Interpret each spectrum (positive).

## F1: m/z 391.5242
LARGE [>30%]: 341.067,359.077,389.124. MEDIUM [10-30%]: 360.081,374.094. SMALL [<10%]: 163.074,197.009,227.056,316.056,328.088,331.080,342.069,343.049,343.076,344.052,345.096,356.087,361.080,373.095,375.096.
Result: No annotation. Elutes at 6.3 min.

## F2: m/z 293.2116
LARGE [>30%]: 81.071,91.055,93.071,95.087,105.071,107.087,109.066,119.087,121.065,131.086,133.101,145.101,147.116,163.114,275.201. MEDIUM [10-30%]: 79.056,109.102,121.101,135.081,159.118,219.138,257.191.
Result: C18H29O3+; most likely C18H28O3 as [M+H]+. No structure assigned. Confidence 0.83. Elutes at 6.5 min.
Chance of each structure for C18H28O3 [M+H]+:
10-OPDA, CCC=CCC1C=CC(=O)C1CCCCCCCC(=O)O, p=0.08
8-[3-oxo-2-[(E)-pent-2-enyl]cyclopenten-1-yl]octanoic acid, CCC=CCC1=C(CCCCCCCC(=O)O)CCC1=O, p=0.08
not listed, p=0.84
Fragment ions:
91.055: C7H7+
95.087: C7H11+
105.071: C8H9+
109.066: C7H9O+
109.102: C8H13+
121.065: C8H9O+
121.101: C9H13+
131.086: C10H11+
133.101: C10H13+
135.081: C9H11O+
145.101: C11H13+
159.118: C12H15+
219.138: C14H19O2+
257.191: C18H25O+
275.201: C18H27O2+

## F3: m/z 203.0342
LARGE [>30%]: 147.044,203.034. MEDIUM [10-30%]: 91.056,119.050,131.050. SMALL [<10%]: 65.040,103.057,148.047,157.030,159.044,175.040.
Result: Composition C11H7O4+; not identified further. Class: Coumarins and derivatives. Confidence 1.00. Elutes at 6.6 min.
Fragment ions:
119.050: C8H7O+
131.050: C9H7O+
147.044: C9H7O2+
159.044: C10H7O2+
175.040: C10H7O3+
203.034: precursor

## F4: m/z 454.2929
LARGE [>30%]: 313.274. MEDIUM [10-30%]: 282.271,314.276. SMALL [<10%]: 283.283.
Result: Composition C21H45NO7P+; not identified further. Class: Glycerophospholipids. Confidence 0.99. Elutes at 7.0 min.
Fragment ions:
313.274: C19H37O3+

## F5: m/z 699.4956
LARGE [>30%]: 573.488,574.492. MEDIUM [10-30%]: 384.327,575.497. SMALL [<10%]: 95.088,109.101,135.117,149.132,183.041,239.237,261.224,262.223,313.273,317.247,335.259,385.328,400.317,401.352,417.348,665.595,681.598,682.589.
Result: No confident match or formula. Elutes at 9.7 min.

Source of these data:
Source given for the study: food metagenome
Mass spectrometer: maXis
Preparation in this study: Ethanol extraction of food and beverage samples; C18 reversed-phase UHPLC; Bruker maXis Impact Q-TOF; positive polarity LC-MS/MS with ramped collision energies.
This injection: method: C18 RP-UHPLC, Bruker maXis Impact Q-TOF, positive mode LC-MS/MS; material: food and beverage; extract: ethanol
Dataset: Global Foodomics dataset 3500
